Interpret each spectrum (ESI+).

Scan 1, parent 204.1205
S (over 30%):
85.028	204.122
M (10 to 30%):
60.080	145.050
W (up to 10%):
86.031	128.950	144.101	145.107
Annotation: Composition C9H18NO4+; not identified further. Class: Carboxylic acids and derivatives. (p = 1.00). Elutes at 44 s.
Assigned peaks: 60.080 C3H10N+; 85.028 C4H5O2+; 144.101 C7H14NO2+ (C2H4O2 lost); 145.050 C6H9O4+ (C3H9N lost); 204.122 C9H18NO4+ (precursor)

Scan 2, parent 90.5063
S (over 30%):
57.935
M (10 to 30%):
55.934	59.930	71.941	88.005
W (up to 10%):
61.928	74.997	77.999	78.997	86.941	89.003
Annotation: Unassigned. Elutes at 479 s.

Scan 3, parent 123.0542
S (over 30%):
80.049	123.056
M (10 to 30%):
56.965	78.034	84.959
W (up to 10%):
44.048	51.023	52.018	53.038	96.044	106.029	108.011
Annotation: Level 3: C6H6N2O | [M+H]+ | Nicotinamide or isomer | c1ncccc1C(N)=O. Compound class: Organoheterocyclic compounds > Pyridines and derivatives. Elutes at 37 s.
Assigned peaks: 51.023 C4H3+ (C2H4N2O lost); 52.018 C3H2N+ (C3H5NO lost); 53.038 C4H5+ (C2H2N2O lost); 78.034 C5H4N+ (CH3NO lost); 80.049 C5H6N+ (HNCO lost); 96.044 C5H6NO+ (HCN lost); 106.029 C6H4NO+ (NH3 lost); 123.056 C6H7N2O+ (precursor)

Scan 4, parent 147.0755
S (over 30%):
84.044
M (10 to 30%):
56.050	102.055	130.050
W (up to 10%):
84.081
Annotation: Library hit: Glutamine; C5H10N2O3; [M+H]+; NC(=O)CCC(N)C(=O)O. (Carboxylic acids and derivatives). Elutes at 39 s.
Assigned peaks: 56.050 C3H6N+ (C2H5NO3 lost); 84.044 C4H6NO+ (CH5NO2 lost); 102.055 C4H8NO2+ (CH3NO lost); 130.050 C5H8NO3+ (NH3 lost)

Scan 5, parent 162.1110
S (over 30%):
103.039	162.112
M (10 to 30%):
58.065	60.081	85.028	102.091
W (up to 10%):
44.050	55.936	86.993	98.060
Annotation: Composition C7H16NO3+; not identified further. Class: Organonitrogen compounds. (p = 1.00). Elutes at 27 s.
Assigned peaks: 44.050 C2H6N+; 58.065 C3H8N+; 60.081 C3H10N+; 85.028 C4H5O2+ (C3H11NO lost); 98.060 C5H8NO+ (C2H8O2 lost); 102.091 C5H12NO+ (C2H4O2 lost); 103.039 C4H7O3+ (C3H9N lost); 162.112 C7H16NO3+ (precursor)

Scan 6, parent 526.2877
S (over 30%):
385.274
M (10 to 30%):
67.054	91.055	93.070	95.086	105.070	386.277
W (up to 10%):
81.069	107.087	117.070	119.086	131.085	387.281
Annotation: Level 3: LPE 22:6 | C27H44NO7P | [M+H]+. The chain is known only by its carbons and double bonds. Elutes at 491 s.
Assigned peaks: 67.054 C5H7+; 81.069 C6H9+; 91.055 C7H7+; 93.070 C7H9+; 95.086 C7H11+; 105.070 C8H9+; 117.070 C9H9+; 119.086 C9H11+; 131.085 C10H11+; 385.274 C25H37O3+

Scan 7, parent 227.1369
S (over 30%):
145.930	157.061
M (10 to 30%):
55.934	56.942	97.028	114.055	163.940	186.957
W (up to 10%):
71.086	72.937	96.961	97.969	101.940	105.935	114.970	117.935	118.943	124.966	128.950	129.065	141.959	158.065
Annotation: Ion C11H19N2O3+, likely [M+H]+ of C11H18N2O3; structure open. (p = 0.97). Elutes at 345 s.
Possible structures for C11H18N2O3 [M+H]+ (probability): pentobarbital, CCCC(C)C1(CC)C(=O)NC(=O)NC1=O: 34%; 5-ethyl-5-pentan-3-yl-1,3-diazinane-2,4,6-trione, CCC(CC)C1(CC)C(=O)NC(=O)NC1=O: 20%; Amobarbital, CCC1(CCC(C)C)C(=O)N=C(O)NC1=O: 9%; 5-ethyl-1-pentan-2-yl-1,3-diazinane-2,4,6-trione, CCCC(C)N1C(=O)NC(=O)C(CC)C1=O: 3%; other: 34%
Assigned peaks: 71.086 C5H11+; 97.028 C5H5O2+; 114.055 C5H8NO2+; 129.065 C5H9N2O2+ (C6H10O lost); 157.061 C6H9N2O3+ (C5H10 lost)

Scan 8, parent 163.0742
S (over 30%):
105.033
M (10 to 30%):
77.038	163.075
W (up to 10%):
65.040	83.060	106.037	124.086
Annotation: Composition C10H11O2+; not identified further. Possibly formed in the source. (p = 1.00). Elutes at 659 s.
Assigned peaks: 77.038 C6H5+ (C4H6O2 lost); 105.033 C7H5O+ (C3H6O lost); 163.075 C10H11O2+ (precursor)

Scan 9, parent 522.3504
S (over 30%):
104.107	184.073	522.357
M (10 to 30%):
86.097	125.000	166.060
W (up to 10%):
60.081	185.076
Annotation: LPC 18:1, C26H52NO7P, [M+H]+; lysophosphatidylcholine by its class-specific fragments. Elutes at 530 s.
Assigned peaks: 60.081 C3H10N+; 86.097 C5H12N+; 104.107 C5H14NO+; 125.000 C2H6O4P+; 184.073 C5H15NO4P+; 522.357 C26H53NO7P+ (precursor)

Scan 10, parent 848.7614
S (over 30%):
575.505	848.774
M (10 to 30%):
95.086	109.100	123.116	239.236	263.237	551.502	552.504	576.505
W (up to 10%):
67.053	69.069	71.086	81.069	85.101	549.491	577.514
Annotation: Lipid: TG 50:2 (C53H98O6, [M+NH4]+). Elutes at 663 s.
Assigned peaks: 67.053 C5H7+; 69.069 C5H9+; 71.086 C5H11+; 81.069 C6H9+; 85.101 C6H13+; 95.086 C7H11+; 109.100 C8H13+; 123.116 C9H15+; 239.236 C16H31O+; 263.237 C18H31O+; 551.502 C35H67O4+; 575.505 C37H67O4+; 848.774 C53H102NO6+ (precursor)

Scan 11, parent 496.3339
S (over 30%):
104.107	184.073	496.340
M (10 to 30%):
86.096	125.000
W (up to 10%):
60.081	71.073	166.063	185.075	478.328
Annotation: lysophosphatidylcholine; LPC 16:0; C24H50NO7P; [M+H]+. The spectrum gives chain length, not branching or attachment site. Elutes at 521 s.
Assigned peaks: 60.081 C3H10N+; 86.096 C5H12N+; 104.107 C5H14NO+; 125.000 C2H6O4P+; 166.063 C5H13NO3P+; 184.073 C5H15NO4P+; 478.328 C24H49NO6P+ (H2O lost); 496.340 C24H51NO7P+ (precursor)

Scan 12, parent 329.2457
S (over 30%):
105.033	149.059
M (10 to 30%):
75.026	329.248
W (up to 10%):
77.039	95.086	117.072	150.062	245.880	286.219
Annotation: Composition C22H33O2+; not identified further. (p = 1.00). Elutes at 593 s.
Assigned peaks: 77.039 C6H5+; 95.086 C7H11+; 105.033 C7H5O+; 149.059 C9H9O2+; 329.248 C22H33O2+ (precursor)

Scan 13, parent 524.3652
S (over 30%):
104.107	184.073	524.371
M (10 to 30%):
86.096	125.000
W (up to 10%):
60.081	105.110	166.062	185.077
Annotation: [M+H]+ of LPC 18:0, C26H54NO7P (rule-based lipid annotation). Branching and the place of the chain on the backbone are not determined. Elutes at 567 s.
Assigned peaks: 60.081 C3H10N+; 86.096 C5H12N+; 104.107 C5H14NO+; 125.000 C2H6O4P+; 166.062 C5H13NO3P+; 184.073 C5H15NO4P+; 524.371 C26H55NO7P+ (precursor)

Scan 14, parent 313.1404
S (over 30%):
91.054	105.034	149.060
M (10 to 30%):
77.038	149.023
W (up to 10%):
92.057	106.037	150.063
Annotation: Ion C19H21O4+, likely [M+H]+ of C19H20O4; structure open. (p = 0.95). Elutes at 520 s.
Possible structures for C19H20O4 [M+H]+ (probability): Neopentyl glycol dibenzoate, CC(C)(COC(=O)c1ccccc1)COC(=O)c1ccccc1: 19%; Benzyl butyl phthalate, CCCCOC(=O)c1ccccc1C(=O)OCc1ccccc1: 9%; other: 72%
Assigned peaks: 77.038 C6H5+; 91.054 C7H7+; 105.034 C7H5O+; 149.023 C8H5O3+; 149.060 C9H9O2+

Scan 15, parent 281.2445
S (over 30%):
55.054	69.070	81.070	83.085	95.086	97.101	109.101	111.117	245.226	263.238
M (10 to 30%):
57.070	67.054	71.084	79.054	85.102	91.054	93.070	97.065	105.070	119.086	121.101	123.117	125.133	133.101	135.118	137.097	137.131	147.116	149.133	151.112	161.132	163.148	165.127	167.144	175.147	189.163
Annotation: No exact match. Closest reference: FA 18:1;O methyl ester ([M+H-H2O]+ 295.2632), shifted by -14.0157 (-CH2). Ion formula C18H33O2+. Elutes at 607 s.
Assigned peaks: 55.054 C4H7+; 57.070 C4H9+; 67.054 C5H7+; 69.070 C5H9+; 79.054 C6H7+; 81.070 C6H9+; 83.085 C6H11+; 85.102 C6H13+; 91.054 C7H7+; 93.070 C7H9+; 95.086 C7H11+; 97.065 C6H9O+; 97.101 C7H13+; 105.070 C8H9+; 109.101 C8H13+; 111.117 C8H15+; 119.086 C9H11+; 121.101 C9H13+; 123.117 C9H15+; 125.133 C9H17+; 133.101 C10H13+; 137.097 C9H13O+; 137.131 C10H17+; 147.116 C11H15+; 149.133 C11H17+; 151.112 C10H15O+; 163.148 C12H19+; 165.127 C11H17O+; 245.226 C18H29+ (2 H2O lost); 263.238 C18H31O+ (H2O lost)

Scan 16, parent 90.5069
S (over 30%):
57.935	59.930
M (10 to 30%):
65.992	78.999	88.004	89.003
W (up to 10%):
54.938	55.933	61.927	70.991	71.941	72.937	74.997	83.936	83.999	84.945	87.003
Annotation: Unknown. Elutes at 524 s.

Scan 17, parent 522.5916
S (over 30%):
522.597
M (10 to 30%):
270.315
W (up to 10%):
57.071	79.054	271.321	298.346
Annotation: Composition C36H76N+; not identified further. Class: Organonitrogen compounds. (p = 0.96). Elutes at 642 s.
Assigned peaks: 57.071 C4H9+; 270.315 C18H40N+; 298.346 C20H44N+; 522.597 C36H76N+ (precursor)

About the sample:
Organism: Mus musculus
Acquired on: impact II
Material: white adipose tissue
Method: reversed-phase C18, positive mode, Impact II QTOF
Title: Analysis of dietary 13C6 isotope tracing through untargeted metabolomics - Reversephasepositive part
